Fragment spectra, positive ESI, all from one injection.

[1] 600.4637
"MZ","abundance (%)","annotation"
"583.4407","9.6","C30H63O10+ (NH3 lost)"
"534.3617","3.1",""
"456.3982","2.4",""
"415.2509","3.6",""
"301.2746","4.5","C18H37O3+"
"282.0621","2.6",""
"257.2481","8.8","C16H33O2+"
"221.1381","3.0",""
"197.9864","2.4",""
"184.0730","25.3","C9H12O4+•"
"177.1120","18.2","C8H17O4+"
"133.0857","47.1","C6H13O3+"
"125.0000","8.0",""
"117.0911","6.4","C6H13O2+"
"111.1175","3.6",""
"104.1070","25.1",""
"99.1172","3.6",""
"98.9846","2.7",""
"97.1013","3.1",""
"89.0596","100.0","C4H9O2+"
"87.0441","5.7","C4H7O2+"
"86.0962","13.7",""
"85.1012","16.8","C6H13+"
"73.0650","7.8","C4H9O+"
"71.0855","30.6","C5H11+"
"69.0699","4.3","C5H9+"
"60.0810","3.6",""
"57.0701","32.2","C4H9+"
ID: Ion formula C30H66NO10+; adduct and structure open. Class: Organooxygen compounds. tR 495 s.

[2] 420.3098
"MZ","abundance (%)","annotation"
"182.0809","63.7","C9H12NO3+"
"165.0545","44.3","C9H9O3+"
"149.0233","3.9",""
"147.0437","8.0","C9H7O2+"
"136.0756","100.0","C8H10NO+"
"131.0848","2.0",""
"123.0440","18.9","C7H7O2+"
"119.0488","17.9","C8H7O+"
"109.1011","3.0","C8H13+"
"105.0698","3.8",""
"95.0853","5.0","C7H11+"
"95.0492","2.9","C6H7O+"
"91.0656","9.0",""
"85.1010","3.1","C6H13+"
"81.0697","5.2","C6H9+"
"79.0538","2.6",""
"71.0855","6.9","C5H11+"
"67.0542","4.6","C5H7+"
"57.0701","8.8","C4H9+"
ID: Level 2: Tyr-C16:0 | C25H41NO4 | [M+H]+ | CCCCCCCCCCCCCCCC(=O)NC(Cc1ccc(O)cc1)C(=O)O Branching and double-bond position are not determined by this spectrum. Compound class: Carboxylic acids and derivatives. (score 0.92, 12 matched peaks). tR 495 s.

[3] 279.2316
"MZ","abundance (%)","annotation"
"279.2310","41.0","C18H31O2+ (precursor)"
"243.2087","3.9",""
"223.1700","3.8",""
"219.0574","4.4",""
"204.0440","4.0",""
"173.1321","5.5",""
"149.0235","27.0",""
"137.1322","11.4","C10H17+ (C8H14O2 lost)"
"135.1166","6.6","C10H15+ (C8H16O2 lost)"
"133.1015","4.1","C10H13+ (C8H18O2 lost)"
"125.0286","3.0",""
"123.1167","29.1","C9H15+ (C9H16O2 lost)"
"121.1010","7.7","C9H13+ (C9H18O2 lost)"
"119.0860","4.2","C9H11+ (C9H20O2 lost)"
"109.1011","41.5","C8H13+ (C10H18O2 lost)"
"107.0854","6.7","C8H11+ (C10H20O2 lost)"
"105.0696","3.9",""
"95.0854","83.4","C7H11+ (C11H20O2 lost)"
"93.0699","7.9","C7H9+ (C11H22O2 lost)"
"83.0855","6.0","C6H11+ (C12H20O2 lost)"
"81.0698","100.0","C6H9+ (C12H22O2 lost)"
"79.0542","8.7","C6H7+"
"77.0083","2.4",""
"69.0699","8.9","C5H9+"
"67.0543","97.4","C5H7+"
"57.0700","3.8",""
"55.0545","6.9","C4H7+"
ID: Ion formula C18H31O2+; adduct and structure open. Class: Fatty Acyls. tR 499 s.

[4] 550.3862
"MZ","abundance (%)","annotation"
"550.3862","45.5","C28H57NO7P+ (precursor)"
"532.3751","8.4","C28H55NO6P+ (H2O lost)"
"184.0732","95.2","C5H15NO4P+"
"124.9998","23.5","C2H6O4P+"
"104.1069","100.0","C5H14NO+"
"98.9844","2.0",""
"86.0963","39.7","C5H12N+"
"71.0729","5.2",""
"60.0810","12.4","C3H10N+"
ID: [M+H]+ of LPC 20:1, C28H56NO7P (rule-based lipid annotation). tR 500 s.

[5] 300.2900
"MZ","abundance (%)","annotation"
"300.2899","28.7","C18H38NO2+ (precursor)"
"283.2631","13.1","C18H35O2+ (NH3 lost)"
"282.2817","3.8",""
"274.3091","3.5",""
"172.2113","3.3",""
"95.0854","8.6","C7H11+"
"81.0698","3.3","C6H9+"
"71.0855","11.7","C5H11+"
"69.0699","2.6","C5H9+"
"67.0544","2.8","C5H7+"
"62.0602","100.0","C2H8NO+"
"58.0653","19.3",""
"57.0701","19.0","C4H9+"
ID: Neutral formula C18H37NO2 ([M+H]+); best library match Palmitoylethanolamide, SMILES CCCCCCCCCCCCCCCC(=O)NCCO. The spectrum does not place double bonds or branches. Belongs to Organic acids and derivatives / Carboximidic acids and derivatives. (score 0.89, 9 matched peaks). tR 500 s.

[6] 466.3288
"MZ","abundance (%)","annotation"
"466.3290","94.2","C23H49NO6P+ (precursor)"
"448.3166","45.0","C23H47NO5P+ (H2O lost)"
"429.0302","4.7",""
"313.2593","4.2",""
"312.3258","50.8","C20H42NO+ (C3H7O5P lost)"
"294.3152","100.0","C20H40N+ (C3H9O6P lost)"
"281.2144","4.9",""
"234.2054","4.0",""
"155.0104","11.8","C3H8O5P+"
"138.8772","4.7",""
"98.9838","5.7","H4O4P+"
"91.0624","9.9",""
"84.0807","23.0","C5H10N+"
"83.0853","4.0",""
"81.0699","4.6","C6H9+"
"69.0699","4.1","C5H9+"
"68.0702","3.6",""
"67.0541","4.4","C5H7+"
"58.0653","7.0","C3H8N+"
"57.0702","9.4","C4H9+"
"56.0497","5.0","C3H6N+"
"55.0544","10.2","C4H7+"
ID: Likely formula C23H48NO6P ([M+H]+, ion C23H49NO6P+). Class: Glycerophospholipids. tR 501 s.

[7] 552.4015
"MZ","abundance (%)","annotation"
"552.4017","42.0","C28H59NO7P+ (precursor)"
"534.3877","4.4",""
"400.7196","2.4",""
"396.9411","2.4",""
"223.2542","2.4",""
"216.7451","2.1",""
"184.0732","85.6","C5H15NO4P+"
"124.9997","22.2","C2H6O4P+"
"104.1069","100.0","C5H14NO+"
"91.0689","3.2",""
"86.0963","40.6","C5H12N+"
"81.0697","2.7",""
"71.0853","2.2",""
"71.0728","5.5",""
"60.0809","16.0","C3H10N+"
"57.0700","2.2",""
ID: [M+H]+ of LPC 20:0, C28H58NO7P (rule-based lipid annotation). tR 502 s.

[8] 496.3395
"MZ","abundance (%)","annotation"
"496.3383","30.4","C24H51NO7P+ (precursor)"
"478.3291","10.4","C24H49NO6P+ (H2O lost)"
"355.3202","14.1","C22H43O3+ (C2H8NO4P lost)"
"292.2079","3.3",""
"184.0732","100.0","C5H15NO4P+"
"180.8118","4.0",""
"169.0266","4.5","C4H10O5P+"
"136.0757","6.5","C8H10NO+"
"124.9998","22.5","C2H6O4P+"
"119.0250","3.6",""
"104.1069","90.4","C5H14NO+"
"98.9840","5.1","H4O4P+"
"91.0623","6.4",""
"91.0540","3.6",""
"86.0963","44.9","C5H12N+"
"85.1011","4.3","C6H13+"
"71.0853","6.0","C5H11+"
"71.0728","6.1",""
"67.0542","3.8",""
"60.0809","17.4","C3H10N+"
"58.9839","2.9",""
"58.0653","3.6",""
"57.0701","8.5","C4H9+"
ID: Ion formula C24H51NO7P+; adduct and structure open. Class: Glycerophospholipids. tR 502 s.

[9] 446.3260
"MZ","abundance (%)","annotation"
"182.0810","82.8","C9H12NO3+"
"165.0546","47.2","C9H9O3+"
"147.0442","11.4","C9H7O2+"
"136.0756","100.0","C8H10NO+"
"123.0439","19.5","C7H7O2+"
"121.1013","2.3",""
"119.0491","20.8","C8H7O+"
"95.0854","2.8",""
"95.0489","4.1","C6H7O+"
"91.0666","6.9",""
"83.0853","3.5",""
"81.0698","4.1","C6H9+"
"69.0698","3.0",""
"67.0542","4.4","C5H7+"
"55.0545","2.8",""
ID: Ion formula C27H44NO4+; adduct and structure open. Class: Carboxylic acids and derivatives. tR 503 s.

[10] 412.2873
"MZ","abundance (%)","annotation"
"364.2836","15.1","C22H38NO3+ (CH4S lost)"
"333.9046","3.5",""
"318.2792","4.7","C21H36NO+ (C2H6O2S lost)"
"163.1468","3.6",""
"150.0582","100.0","C5H12NO2S+"
"133.0316","47.3","C5H9O2S+"
"121.1011","3.6","C9H13+"
"109.1011","3.3","C8H13+"
"107.0855","3.4","C8H11+"
"104.0527","93.8","C4H10NS+"
"102.0549","14.0","C4H8NO2+"
"95.0857","14.6","C7H11+"
"93.0697","5.8","C7H9+"
"87.0260","5.1","C4H7S+"
"83.0852","3.3","C6H11+"
"81.0698","20.8","C6H9+"
"79.0541","6.3","C6H7+"
"69.0700","4.2","C5H9+"
"67.0542","20.7","C5H7+"
"61.0108","25.8","C2H5S+"
"56.0497","61.5","C3H6N+"
"55.0545","6.1","C4H7+"
"53.9535","2.8",""
ID: C23H41NO3S, seen as [M+H]+: FA 18:2 amide of methionine. Double-bond position and branching are not determined. Belongs to N-acyl amide. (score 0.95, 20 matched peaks). tR 504 s.

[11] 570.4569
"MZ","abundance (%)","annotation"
"400.8550","3.1",""
"385.2726","3.9",""
"371.2272","31.8","C16H35O9+ (C13H29N lost)"
"355.2115","3.0",""
"257.0085","3.7",""
"250.2018","3.2",""
"221.1383","4.9","C10H21O5+"
"191.0652","5.0",""
"177.1112","16.8","C8H17O4+"
"133.0858","40.3","C6H13O3+"
"125.0505","3.1",""
"91.0546","3.0",""
"89.0596","100.0","C4H9O2+"
"88.0392","5.5",""
"87.0444","4.5","C4H7O2+"
"79.0541","4.1","C6H7+"
"67.0543","5.4","C5H7+"
"57.0700","3.0",""
ID: Likely formula C29H60O9 ([M+NH4]+, ion C29H64NO9+). Class: Organooxygen compounds. tR 507 s.
Chance of each structure for C29H60O9 [M+NH4]+: CCCCCCCCCCCC(C)OCCOCCOCCOCCOCCOCCOCCOCCO 0.26; CCCCCCCCCCCCCOCCOCCOCCOCCOCCOCCOCCOCCO 0.14; CCCCCCCCCCC(CC)OCCOCCOCCOCCOCCOCCOCCOCCO (in silico) 0.04; CCCCCCC(CCCCCC)OCCOCCOCCOCCOCCOCCOCCOCCO (in silico) 0.03; none of these 0.53

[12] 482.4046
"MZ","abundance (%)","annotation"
"343.3264","2.4",""
"341.3044","9.7",""
"283.1748","70.3","C12H27O7+ (C13H29N lost)"
"283.1451","4.9",""
"195.1231","4.3","C8H19O5+"
"177.1124","18.8",""
"133.0858","47.4",""
"130.9500","2.3",""
"112.9995","4.1",""
"89.0596","100.0",""
"77.9559","2.1",""
"71.0856","3.1",""
"57.0700","6.8","C4H9+"
ID: Likely formula C25H52O7 ([M+NH4]+, ion C25H56NO7+). Class: Organooxygen compounds. tR 508 s.
Chance of each structure for C25H52O7 [M+NH4]+: CCCCCCCCCCCCCOCCOCCOCCOCCOCCOCCO 0.28; CCCCCCCCCCCC(C)OCCOCCOCCOCCOCCOCCO (in silico) 0.06; none of these 0.66

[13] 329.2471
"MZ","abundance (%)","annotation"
"329.2468","100.0","C22H33O2+ (precursor)"
"215.1783","11.8","C16H23+ (C6H10O2 lost)"
"201.1635","8.4","C15H21+ (C7H12O2 lost)"
"187.1477","9.8","C14H19+ (C8H14O2 lost)"
"175.1477","11.0","C13H19+ (C9H14O2 lost)"
"173.1323","14.5","C13H17+ (C9H16O2 lost)"
"163.1482","10.7","C12H19+ (C10H14O2 lost)"
"161.1325","18.0","C12H17+ (C10H16O2 lost)"
"159.1167","19.8","C12H15+ (C10H18O2 lost)"
"147.1166","17.0","C11H15+ (C11H18O2 lost)"
"145.1010","17.8","C11H13+ (C11H20O2 lost)"
"135.1168","14.8","C10H15+ (C12H18O2 lost)"
"135.0804","9.0","C9H11O+ (C13H22O lost)"
"133.1011","28.8","C10H13+ (C12H20O2 lost)"
"131.0855","31.9","C10H11+ (C12H22O2 lost)"
"121.1012","25.6","C9H13+"
"119.0854","38.1","C9H11+"
"117.0697","22.3","C9H9+"
"109.1010","16.1","C8H13+"
"107.0855","28.8","C8H11+"
"105.0697","39.7","C8H9+"
"95.0855","33.5","C7H11+"
"93.0698","48.1","C7H9+"
"81.0698","37.8","C6H9+"
"79.0541","31.4","C6H7+"
"69.0699","8.6","C5H9+"
"67.0543","36.8","C5H7+"
"55.0545","11.6","C4H7+"
ID: Ion formula C22H33O2+; adduct and structure open. Class: Fatty Acyls. tR 508 s.

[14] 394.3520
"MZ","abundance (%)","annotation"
"207.0102","4.8",""
"195.1226","100.0","C8H19O5+ (C13H29N lost)"
"188.9332","5.2",""
"177.1119","9.0",""
"151.0965","8.0","C6H15O4+"
"133.0858","30.3",""
"107.0701","7.0","C4H11O3+"
"105.9442","4.2",""
"89.0596","97.0",""
"57.0700","9.9","C4H9+"
"51.9674","3.9",""
ID: Likely formula C21H44O5 ([M+NH4]+, ion C21H48NO5+). Class: Organooxygen compounds. tR 509 s.
Chance of each structure for C21H44O5 [M+NH4]+: 2-[2-[2-(2-tridecoxyethoxy)ethoxy]ethoxy]ethanol, CCCCCCCCCCCCCOCCOCCOCCOCCO 0.13; 2-[2-[2-(2-tridecan-7-yloxyethoxy)ethoxy]ethoxy]ethanol, CCCCCCC(CCCCCC)OCCOCCOCCOCCO 0.06; CCCCCCCCCCCC(C)OCCOCCOCCOCCO (in silico) 0.04; none of these 0.77

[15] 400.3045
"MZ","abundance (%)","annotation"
"400.3069","5.3","C22H42NO5+ (precursor)"
"239.2339","4.4",""
"162.0758","86.3","C6H12NO4+"
"145.0494","9.5","C6H9O4+"
"144.0654","14.3","C6H10NO3+"
"133.0604","5.8",""
"130.0499","79.2","C5H8NO3+"
"116.0705","73.4","C5H10NO2+"
"109.1010","4.0","C8H13+"
"98.0599","22.7","C5H8NO+"
"95.0854","5.4","C7H11+"
"91.0696","8.2",""
"87.0554","5.5",""
"85.1011","5.8","C6H13+"
"84.0443","100.0","C4H6NO+"
"81.0698","6.3","C6H9+"
"71.0855","11.8","C5H11+"
"69.0699","3.9",""
"57.0700","18.3","C4H9+"
"56.0497","12.8","C3H6N+"
ID: Likely formula C22H41NO5 ([M+H]+, ion C22H42NO5+). Class: Carboxylic acids and derivatives. tR 510 s.
Chance of each structure for C22H41NO5 [M+H]+: 2-(hexadecanoylamino)-5-methoxy-5-oxopentanoic acid, CCCCCCCCCCCCCCCC(=O)NC(CCC(=O)OC)C(=O)O 0.13; aminoadipic acid-C16:0, CCCCCCCCCCCCCCCC(=O)NC(CCCC(=O)O)C(=O)O (in silico) 0.03; none of these 0.84

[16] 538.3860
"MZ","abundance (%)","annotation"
"538.3862","50.8","C27H57NO7P+ (precursor)"
"520.3754","11.0","C27H55NO6P+ (H2O lost)"
"184.0731","99.1","C5H15NO4P+"
"124.9997","19.2","C2H6O4P+"
"104.1068","100.0","C5H14NO+"
"98.9840","2.1",""
"91.0687","2.3",""
"86.0963","36.0","C5H12N+"
"71.0728","3.2",""
"60.0809","12.3","C3H10N+"
ID: lysophosphatidylcholine; LPC 19:0; C27H56NO7P; [M+H]+. Branching and the place of the chain on the backbone are not determined. tR 510 s.

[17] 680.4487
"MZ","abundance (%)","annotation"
"680.4425","5.7","C34H67NO10P+ (precursor)"
"184.0731","100.0","C5H15NO4P+"
"124.9996","21.9","C2H6O4P+"
"104.1070","2.6",""
"98.9838","2.4",""
"86.0963","34.1","C5H12N+"
"71.0728","3.9",""
"60.0809","8.2","C3H10N+"
ID: Ion formula C34H67NO10P+; adduct and structure open. Class: Glycerophospholipids. tR 513 s.

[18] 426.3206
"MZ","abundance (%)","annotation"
"373.2720","2.8",""
"355.2624","4.6",""
"265.2517","4.0",""
"247.2054","2.7",""
"169.0256","6.9",""
"162.0758","78.4","C6H12NO4+"
"145.0491","8.1",""
"144.0657","14.1","C6H10NO3+"
"130.0498","66.7","C5H8NO3+"
"121.1004","2.7","C9H13+"
"116.0706","71.9","C5H10NO2+"
"112.9997","8.9",""
"109.1014","2.9","C8H13+"
"107.0857","2.6","C8H11+"
"102.0548","2.7","C4H8NO2+"
"98.0599","21.4","C5H8NO+"
"97.1007","2.9","C7H13+"
"95.0855","8.1","C7H11+"
"93.0699","4.8","C7H9+"
"84.0443","100.0","C4H6NO+"
"83.0852","6.3","C6H11+"
"81.0698","9.4","C6H9+"
"79.0542","3.3","C6H7+"
"69.0700","10.9","C5H9+"
"67.0542","6.6","C5H7+"
"57.0700","5.7","C4H9+"
"56.0497","16.2","C3H6N+"
"55.0544","10.2","C4H7+"
ID: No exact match. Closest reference: FA 19:1 amide of aminoadipate ([M+H]+ 440.3370), shifted by -14.0157 (-CH2). That gives C24H43NO5 ([M+H]+). Likely change: one CH2 fewer (demethylated form or lower homolog). The formula is firmer than the structure. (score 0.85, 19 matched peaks). tR 515 s.

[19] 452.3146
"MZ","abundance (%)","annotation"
"352.8648","3.8",""
"315.8714","3.4",""
"291.9680","3.8",""
"287.2363","10.4","C20H31O+ (C9H11NO2 lost)"
"269.2270","4.3","C20H29+ (C9H13NO3 lost)"
"203.8684","2.9",""
"203.1803","6.9",""
"199.1522","3.0",""
"171.1158","4.9","C13H15+"
"169.0263","5.3",""
"166.0860","45.3","C9H12NO2+"
"133.1012","8.3","C10H13+"
"121.1013","5.3","C9H13+"
"120.0807","100.0","C8H10N+"
"119.0855","10.2","C9H11+"
"112.9995","6.2",""
"105.0699","9.2","C8H9+"
"103.0540","4.4","C8H7+"
"95.0855","8.0","C7H11+"
"93.0700","7.7","C7H9+"
"91.0672","4.6",""
"84.0497","3.2",""
"81.0697","7.0","C6H9+"
"79.0542","10.8","C6H7+"
"67.0544","12.6","C5H7+"
"57.0701","5.6","C4H9+"
"55.0543","3.7",""
ID: Likely formula C29H41NO3 ([M+H]+, ion C29H42NO3+). Class: Carboxylic acids and derivatives. tR 515 s.

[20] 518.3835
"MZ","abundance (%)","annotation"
"441.3353","13.4","C29H45O3+ (C2H7NO2 lost)"
"423.3233","21.2",""
"395.3300","100.0","C28H43O+ (C3H9NO4 lost)"
"219.1741","18.8","C15H23O+"
"205.1585","7.8","C14H21O+"
"203.1787","11.9","C15H23+"
"201.1635","24.0","C15H21+"
"187.1477","13.1","C14H19+"
"177.1635","33.3","C13H21+"
"175.1476","8.7","C13H19+"
"173.1320","18.4","C13H17+"
"161.1322","10.0","C12H17+"
"159.1167","19.1","C12H15+"
"149.1321","16.1","C11H17+"
"147.1169","8.0","C11H15+"
"145.1013","14.0","C11H13+"
"133.1010","9.8","C10H13+"
"131.0856","9.0","C10H11+"
"121.1013","13.4","C9H13+"
"119.0855","10.0","C9H11+"
"109.1009","11.1","C8H13+"
"107.0853","13.5","C8H11+"
"105.0698","22.6","C8H9+"
"104.1068","7.7",""
"95.0854","12.1","C7H11+"
"93.0699","9.3","C7H9+"
"85.0648","8.8","C5H9O+"
"81.0698","12.8","C6H9+"
ID: Ion formula C31H52NO5+; adduct and structure open. tR 517 s.

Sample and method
Source: Mus musculus
Mass spectrometer: Q Exactive
Study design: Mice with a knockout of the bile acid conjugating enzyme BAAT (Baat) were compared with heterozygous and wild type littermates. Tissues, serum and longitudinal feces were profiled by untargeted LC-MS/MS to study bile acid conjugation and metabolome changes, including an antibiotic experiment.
Genotype: Baat knockout
Extract: 70% methanol
Material: jejunum
Title: BAAT knockout mouse metabolome
MassIVE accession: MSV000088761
